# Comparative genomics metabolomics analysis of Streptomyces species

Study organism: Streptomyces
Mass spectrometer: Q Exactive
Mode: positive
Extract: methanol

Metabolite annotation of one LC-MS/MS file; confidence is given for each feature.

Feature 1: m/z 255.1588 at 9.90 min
71.086 18 C5H11+
79.055 32 C6H7+
81.071 17 C6H9+
91.055 14 C7H7+
93.070 10 C7H9+
95.086 37 C7H11+
97.065 40 C6H9O+
99.081 23 C6H11O+
105.070 17 C8H9+
107.086 10 C8H11+
109.102 22 C8H13+
113.060 24 C6H9O2+
119.086 19 C9H11+
121.101 8 C9H13+
123.081 17 C8H11O+
125.060 11 C7H9O2+
127.112 15 C8H15O+
131.086 16 C10H11+
133.101 11 C10H13+
137.096 13 C9H13O+
145.101 13 C11H13+
155.107 13 C9H15O2+
157.101 9 C12H13+ (loss of C2H10O4)
159.081 13 C11H11O+ (loss of C3H12O3)
159.117 9 C12H15+ (loss of C2H8O4)
161.133 11 C12H17+ (loss of C2H6O4)
175.148 18 C13H19+ (loss of CH4O4)
187.148 12
193.159 100 C13H21O+ (loss of CH2O3)
197.133 8
199.149 9
211.028 34
212.165 9
221.154 70
229.038 15
239.162 25
-> Ion formula C14H23O4+; adduct and structure open. Confidence 1.00.

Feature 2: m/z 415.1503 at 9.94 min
84.045 5 C4H6NO+
86.061 8 C4H8NO+
119.049 5 C8H7O+
139.073 13
142.050 11 C6H8NO3+
170.045 64 C7H8NO4+
176.071 5 C10H10NO2+
180.065 5 C9H10NO3+
184.076 84 C12H10NO+
185.084 15 C12H11NO+•
186.091 25 C12H12NO+
194.081 13 C10H12NO3+
196.076 5 C13H10NO+
210.092 7 C14H12NO+
226.123 85 C15H16NO+
236.108 5 C16H14NO+
253.134 12 C16H17N2O+
269.128 31 C16H17N2O2+
281.129 13 C17H17N2O2+
283.144 4 C17H19N2O2+
309.123 16 C18H17N2O3+
311.139 6 C18H19N2O3+
337.118 11 C19H17N2O4+ (loss of C2H6O3)
353.150 9 C20H21N2O4+ (loss of CH2O3)
355.129 100 C19H19N2O5+ (loss of C2H4O2)
369.144 20 C20H21N2O5+ (loss of CH2O2)
397.139 19 C21H21N2O6+ (loss of H2O)
-> Level 4: C21H22N2O7 | [M+H]+.

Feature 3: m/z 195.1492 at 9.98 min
109.076 5 C6H9N2+ (loss of C5H10O)
121.076 15 C7H9N2+ (loss of C4H10O)
139.087 100 C7H11N2O+ (loss of C4H8)
177.139 24 C11H17N2+ (loss of H2O)
195.150 54 precursor
-> Ion formula C11H19N2O+; adduct and structure open. Likely class: Diazines. Confidence 1.00.

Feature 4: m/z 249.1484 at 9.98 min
79.055 3 C6H7+
81.070 3 C6H9+
83.050 10 C5H7O+
83.086 4 C6H11+
91.055 4 C7H7+
93.070 6 C7H9+
95.086 4 C7H11+
97.065 7 C6H9O+
97.102 4 C7H13+
105.070 8 C8H9+
107.086 5 C8H11+
111.044 5 C6H7O2+
119.086 8 C9H11+
121.101 4 C9H13+
131.086 3 C10H11+
133.065 3 C9H9O+
133.101 4 C10H13+
137.060 2 C8H9O2+
139.112 19 C9H15O+
143.086 5 C11H11+
145.101 7 C11H13+
147.080 5 C10H11O+
157.101 2 C12H13+ (loss of C3H8O3)
161.096 6 C11H13O+ (loss of C4H8O2)
161.132 3 C12H17+ (loss of C3H4O3)
163.112 8 C11H15O+ (loss of C4H6O2)
171.080 3 C12H11O+ (loss of C3H10O2)
173.096 2 C12H13O+ (loss of C3H8O2)
175.148 3 C13H19+ (loss of C2H2O3)
185.132 9 C14H17+ (loss of CH2O2 + H2O)
189.091 3 C12H13O2+ (loss of C3H8O)
189.127 4 C13H17O+ (loss of C2H4O2)
203.143 11 C14H19O+ (loss of CH2O2)
213.127 6 C15H17O+ (loss of 2 H2O)
231.138 21 C15H19O2+ (loss of H2O)
249.148 100 precursor
-> C15H21O3+; most likely C15H20O3 as [M+H]+. No structure assigned. Confidence 0.97.

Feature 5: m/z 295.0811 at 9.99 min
135.044 7 C8H7O2+
161.060 6 C10H9O2+
179.070 7 C10H11O3+
189.055 8 C11H9O3+
191.034 27 C10H7O4+
207.065 20 C11H11O4+ (loss of C3H4O3)
217.050 7 C12H9O4+ (loss of C2H6O3)
235.060 100 C12H11O5+ (loss of C2H4O2)
245.044 8 C13H9O5+ (loss of CH6O2)
249.076 4 C13H13O5+ (loss of CH2O2)
277.071 7 C14H13O6+ (loss of H2O)
295.082 12 precursor
-> C14H15O7+; most likely C14H14O7 as [M+H]+. No structure assigned. Likely class: Isocoumarins and derivatives. Confidence 0.98.
Possible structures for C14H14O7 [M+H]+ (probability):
Mucorisocoumarin C, COC(=O)C(O)Cc1cc2cc(OC)cc(O)c2c(=O)o1 44%
not listed 56%

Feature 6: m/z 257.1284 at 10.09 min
92.049 3 C6H6N+
122.060 3 C7H8NO+
169.089 4
184.076 4 C12H10NO+ (loss of C3H7NO)
184.112 9 C13H14N+ (loss of C2H3NO2)
186.115 8 C12H14N2+•
187.087 4 C11H11N2O+ (loss of C4H6O)
197.084 7 C13H11NO+•
199.085 4
200.094 13 C12H12N2O+•
201.102 4 C12H13N2O+ (loss of C3H4O)
201.139 16 C13H17N2+ (loss of C2O2)
211.086 4 C13H11N2O+ (loss of C2H6O)
212.107 16 C14H14NO+ (loss of CH3NO)
213.066 8 C12H9N2O2+ (loss of C3H8)
213.102 6
214.108 9
227.082 7 C13H11N2O2+ (loss of C2H6)
228.089 23 C13H12N2O2+•
229.098 28 C13H13N2O2+ (loss of C2H4)
229.133 65 C14H17N2O+ (loss of CO)
239.118 3 C15H15N2O+ (loss of H2O)
240.102 4 C15H14NO2+ (loss of NH3)
241.097 11 C14H13N2O2+ (loss of CH4)
242.105 28 C14H14N2O2+•
257.128 100 precursor
-> Ion formula C15H17N2O2+; adduct and structure open. Confidence 1.00.

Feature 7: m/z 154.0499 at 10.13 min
71.941 6
80.050 11 C5H6N+ (loss of C2H2O3)
81.034 14 C5H5O+ (loss of C2H3NO2)
95.086 4
98.061 6 C5H8NO+ (loss of C2O2)
108.045 23 C6H6NO+ (loss of CH2O2)
109.029 18 C6H5O2+ (loss of CH3NO)
109.102 7
112.967 3
126.055 13 C6H8NO2+ (loss of CO)
130.977 3
136.039 7 C7H6NO2+ (loss of H2O)
137.023 69 C7H5O3+ (loss of NH3)
137.096 3
152.034 7
154.050 100 precursor
-> C7H8NO3+; most likely C7H7NO3 as [M+H]+. No structure assigned. Confidence 0.75.

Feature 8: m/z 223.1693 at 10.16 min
79.055 36 C6H7+
81.034 82 C5H5O+
81.071 100 C6H9+
83.050 33 C5H7O+
83.086 62 C6H11+
91.055 49 C7H7+
93.070 51 C7H9+
95.050 46 C6H7O+
95.086 100 C7H11+
97.065 30 C6H9O+
97.102 20 C7H13+
105.070 54 C8H9+
107.086 54 C8H11+
109.065 38 C7H9O+
109.102 60 C8H13+
111.081 25 C7H11O+
119.086 69 C9H11+
121.101 63 C9H13+
123.081 42 C8H11O+
123.117 27 C9H15+
129.070 20
133.101 47 C10H13+ (loss of C4H10O2)
135.117 22 C10H15+ (loss of C4H8O2)
137.096 34 C9H13O+ (loss of C5H10O)
137.132 19 C10H17+ (loss of C4H6O2)
147.056 28
147.117 43 C11H15+ (loss of C3H8O2)
149.096 23 C10H13O+ (loss of C4H10O)
149.133 69 C11H17+ (loss of C3H6O2)
161.133 56 C12H17+ (loss of C2H6O2)
165.128 28 C11H17O+ (loss of C3H6O)
179.143 33 C12H19O+ (loss of C2H4O)
189.128 20 C13H17O+ (loss of CH6O)
189.164 18
193.122 43 C12H17O2+ (loss of C2H6)
207.137 34
-> C14H23O2+; most likely C14H22O2 as [M+H]+. No structure assigned. Confidence 0.85.

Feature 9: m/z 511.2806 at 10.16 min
70.066 10 C4H8N+
81.071 9
91.055 10 C7H7+
93.070 7 C7H9+
95.086 7
97.076 18 C5H9N2+
104.108 6
105.070 10 C8H9+
107.086 7 C8H11+
119.086 7 C9H11+
121.101 7 C9H13+
122.060 35 C7H8NO+
127.073 10
136.076 9
138.055 6
139.087 71 C7H11N2O+
140.071 18 C7H10NO2+
147.117 6 C11H15+
157.098 6 C7H13N2O2+
164.071 34 C9H10NO2+
165.066 8 C8H9N2O2+
181.098 21 C9H13N2O2+
183.077 58 C8H11N2O3+
184.074 8
186.091 6 C12H12NO+
193.099 8 C10H13N2O2+
197.096 5 C14H13O+
203.118 5 C12H15N2O+
267.174 7 C19H23O+
285.184 7
447.265 11 C28H35N2O3+ (loss of CH2O2 + H2O)
457.249 12 C29H33N2O3+ (loss of 3 H2O)
458.232 7 C29H32NO4+ (loss of 2 H2O + NH3)
475.259 38 C29H35N2O4+ (loss of 2 H2O)
493.270 100 C29H37N2O5+ (loss of H2O)
511.282 75 precursor
-> Level 3: related to the [M+H]+ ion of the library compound, CC(=O)C1C(C)CC2C1C=CC1C3CC=CC(=O)NCCCc4[nH]c(O)c(c4O)C(=O)C=CC3CC12, with +H2O (+18.0106 Da). 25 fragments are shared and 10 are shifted. Ion formula C29H39N2O6+. Reads as water added: a hydrated form, or a less dehydrated ion of the same compound. The link is tentative.

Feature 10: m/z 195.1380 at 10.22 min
72.082 17
79.055 14 C6H7+
81.071 78 C6H9+
83.086 19 C6H11+
85.065 25 C5H9O+
91.055 17 C7H7+
93.070 21 C7H9+
95.086 100 C7H11+
97.065 16 C6H9O+ (loss of C6H10O)
105.070 26 C8H9+ (loss of C4H10O2)
107.086 27 C8H11+ (loss of C4H8O2)
109.065 27 C7H9O+ (loss of C5H10O)
109.102 50 C8H13+ (loss of C4H6O2)
113.060 20 C6H9O2+ (loss of C6H10)
113.964 14
119.086 29 C9H11+ (loss of C3H8O2)
121.101 43 C9H13+ (loss of C3H6O2)
123.081 42 C8H11O+ (loss of C4H8O)
123.092 25
123.117 66 C9H15+ (loss of C3H4O2)
133.101 27 C10H13+ (loss of C2H6O2)
137.096 26 C9H13O+ (loss of C3H6O)
137.133 27 C10H17+ (loss of C2H2O2)
139.112 14 C9H15O+ (loss of C3H4O)
141.070 17
147.117 12 C11H15+ (loss of CH4O2)
149.107 34
151.076 23 C9H11O2+ (loss of C3H8)
151.112 27 C10H15O+ (loss of C2H4O)
151.148 45 C11H19+ (loss of CO2)
156.138 16
161.133 21
163.070 13
165.074 18
179.107 25 C11H15O2+ (loss of CH4)
179.143 16
-> Ion formula C12H19O2+; adduct and structure open. Confidence 1.00.

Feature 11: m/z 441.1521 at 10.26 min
81.071 5 C6H9+
83.050 4 C5H7O+
91.055 7 C7H7+
93.070 5 C7H9+
119.049 100 C8H7O+
120.053 53
129.055 6 C6H9O3+
284.121 5
305.099 25 C14H18NaO6+
306.103 43
-> C22H26NaO8+; most likely C22H26O8 as [M+Na]+. No structure assigned. Likely class: Benzene and substituted derivatives. Confidence 0.93.

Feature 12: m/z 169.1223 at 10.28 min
70.066 6
71.050 12 C4H7O+ (loss of C6H10O)
71.086 11 C5H11+ (loss of C5H6O2)
79.055 19 C6H7+ (loss of C4H10O2)
81.071 100 C6H9+ (loss of C4H8O2)
83.050 5 C5H7O+ (loss of C5H10O)
83.086 16 C6H11+ (loss of C4H6O2)
85.029 15 C4H5O2+ (loss of C6H12)
85.065 12 C5H9O+ (loss of C5H8O)
91.055 4 C7H7+ (loss of C3H10O2)
93.070 7 C7H9+ (loss of C3H8O2)
95.050 6 C6H7O+ (loss of C4H10O)
95.086 45 C7H11+ (loss of C3H6O2)
99.045 8 C5H7O2+ (loss of C5H10)
99.081 16 C6H11O+ (loss of C4H6O)
105.070 8 C8H9+ (loss of C2H8O2)
107.086 9 C8H11+ (loss of C2H6O2)
109.065 95 C7H9O+ (loss of C3H8O)
109.102 39 C8H13+ (loss of C2H4O2)
111.044 16 C6H7O2+ (loss of C4H10)
111.081 20 C7H11O+ (loss of C3H6O)
111.117 5 C8H15+ (loss of C2H2O2)
113.060 11 C6H9O2+ (loss of C4H8)
123.081 44 C8H11O+ (loss of C2H6O)
123.117 39 C9H15+ (loss of CH2O2)
127.076 8 C7H11O2+ (loss of C3H6)
133.101 8 C10H13+ (loss of 2 H2O)
138.985 5
141.070 8
141.091 9 C8H13O2+ (loss of C2H4)
141.127 4 C9H17O+ (loss of CO)
151.075 7
151.112 20 C10H15O+ (loss of H2O)
151.148 15
154.078 9
169.123 19 precursor
-> Ion formula C10H17O2+; adduct and structure open. Confidence 1.00.

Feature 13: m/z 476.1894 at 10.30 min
81.070 7 C6H9+
86.097 4 C5H12N+
91.055 3 C7H7+
93.070 5 C7H9+
95.086 4 C7H11+
105.070 4 C8H9+
107.086 5 C8H11+
109.101 5 C8H13+
119.086 5 C9H11+
127.073 4 C5H12NaO2+
173.021 4 C8H6NaO3+
174.029 27 C8H7NaO3+•
175.037 6 C8H8NaO3+
193.121 12 C10H18NaO2+
194.128 10
219.026 9 C9H8NaO5+
223.130 5 C11H20NaO3+
244.059 4 C11H11NNaO4+
288.047 9
306.059 9 C12H13NNaO7+
315.157 3 C17H24NaO4+
327.157 5 C18H24NaO4+
335.260 4
343.151 11
345.167 78 C18H26NaO5+
432.196 3
444.259 4
476.189 100 precursor
-> C22H31NNaO9+; most likely C22H31NO9 as [M+Na]+. No structure assigned. Confidence 0.93.

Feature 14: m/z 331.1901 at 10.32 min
79.055 55 C6H7+
81.071 28 C6H9+
86.061 10
91.055 26 C7H7+
93.070 31 C7H9+
95.050 15 C6H7O+
95.086 38 C7H11+
97.029 100 C5H5O2+
99.044 11 C5H7O2+
105.070 38 C8H9+
107.086 32 C8H11+
109.065 13 C7H9O+
109.102 47 C8H13+
115.040 10 C5H7O3+
117.070 20 C9H9+
119.086 58 C9H11+
121.101 15 C9H13+
123.081 11 C8H11O+
131.086 22 C10H11+
133.101 19 C10H13+
135.081 14 C9H11O+
137.096 29 C9H13O+
143.085 12 C11H11+
145.101 36 C11H13+
147.117 9 C11H15+
153.091 16 C9H13O2+
157.101 13 C12H13+
159.117 15 C12H15+
171.117 12 C13H15+
173.133 17 C13H17+
184.097 35
251.179 10
269.190 22 C19H25O+ (loss of CH2O3)
287.202 13 C19H27O2+ (loss of CO2)
297.185 18
315.194 48
-> Ion formula C20H27O4+; adduct and structure open. Confidence 1.00.

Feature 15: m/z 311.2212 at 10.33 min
71.086 13 C5H11+
79.055 11 C6H7+
81.071 23 C6H9+
83.050 7 C5H7O+
83.086 12 C6H11+
85.102 13 C6H13+
91.055 11 C7H7+
93.070 15 C7H9+
95.086 19 C7H11+
97.065 7 C6H9O+
97.102 13 C7H13+
99.081 11 C6H11O+
105.070 10 C8H9+
107.086 16 C8H11+
109.101 17 C8H13+
113.097 10 C7H13O+
119.086 8 C9H11+
121.101 12 C9H13+
125.096 11 C8H13O+
131.086 13 C10H11+
133.101 9 C10H13+
135.117 9 C10H15+
141.127 25 C9H17O+
145.065 6 C10H9O+
145.101 7 C11H13+
147.117 6 C11H15+
157.101 9 C12H13+
159.081 100 C11H11O+
169.123 11 C10H17O2+
185.096 21
189.112 10 C9H17O4+
252.150 9
267.175 11
277.216 28
295.227 38
296.295 19
-> Ion formula C18H31O4+; adduct and structure open. Confidence 1.00.

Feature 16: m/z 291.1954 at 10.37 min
71.086 26
79.055 33 C6H7+
81.071 62 C6H9+
83.086 23 C6H11+
91.055 41 C7H7+
93.070 58 C7H9+
95.050 47 C6H7O+
95.086 72 C7H11+
99.081 27
105.070 49 C8H9+
107.086 51 C8H11+
109.065 24 C7H9O+
109.101 54 C8H13+
119.086 46 C9H11+
121.101 43 C9H13+
123.081 42 C8H11O+
125.096 18 C8H13O+
131.086 31 C10H11+
133.101 40 C10H13+
135.081 20 C9H11O+
135.116 20 C10H15+
137.096 35 C9H13O+
145.101 34 C11H13+
147.117 27 C11H15+
149.096 30 C10H13O+
151.112 68 C10H15O+
159.117 35 C12H15+
163.112 31 C11H15O+
177.127 27
233.081 32
233.115 26
235.131 23
252.157 30
257.190 28
275.164 25
275.200 100
-> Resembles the [M+H-2H2O]+ spectrum of FA 18:2;O3 (m/z 293.2111); the precursor differs by -H2. (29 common, 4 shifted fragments) That gives C18H27O3+. The scaffold is a hypothesis.

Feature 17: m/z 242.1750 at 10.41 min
70.074 22
81.071 45 C6H9+
82.074 15
83.086 49 C6H11+
85.065 41 C5H9O+
86.069 16
87.081 14 C5H11O+
93.070 13 C7H9+
95.086 100 C7H11+
96.089 59
97.065 13 C6H9O+
105.070 14 C8H9+
109.065 74 C7H9O+
109.102 51 C8H13+
110.068 48
110.105 30
111.081 31 C7H11O+
112.076 16
119.086 21 C9H11+
120.089 14
121.101 32 C9H13+
122.105 18
123.117 21 C9H15+
124.120 19
129.091 48 C7H13O2+
133.101 12 C10H13+
151.148 17 C11H19+ (loss of C2H5NO3)
152.152 33
161.133 21 C12H17+ (loss of CH7NO3)
162.136 33
167.107 23 C10H15O2+ (loss of C3H9NO)
179.143 12 C12H19O+ (loss of CH5NO2)
180.147 27
199.123 12
225.148 25
226.152 56
-> C13H24NO3+; most likely C13H20O3 as [M+NH4]+. No structure assigned. Confidence 0.92.

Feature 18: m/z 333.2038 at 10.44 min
79.055 17 C6H7+
81.034 14 C5H5O+
81.071 33 C6H9+
83.086 12 C6H11+
91.055 16 C7H7+
93.071 24 C7H9+
95.050 11 C6H7O+
95.086 34 C7H11+
97.065 11 C6H9O+
98.985 100
105.070 20 C8H9+
107.086 28 C8H11+
109.029 15 C6H5O2+
109.102 24 C8H13+
119.086 24 C9H11+
121.065 11 C8H9O+
121.101 19 C9H13+
123.081 20 C8H11O+
123.117 10 C9H15+
131.086 10 C10H11+
133.101 16 C10H13+
135.081 11 C9H11O+
135.117 14 C10H15+
145.102 14 C11H13+
147.117 13 C11H15+
149.096 12 C10H13O+
159.117 15 C12H15+
163.074 11 C8H12NaO2+
173.021 20
261.036 17
273.182 29
275.161 23 C15H24NaO3+ (loss of C3H6O)
277.141 68 C14H22NaO4+ (loss of C4H8)
299.200 16
317.172 13 C17H26NaO4+ (loss of CH4)
317.210 51
-> Ion formula C18H30NaO4+; adduct and structure open. This ion alone may not settle the call. Confidence 0.92.
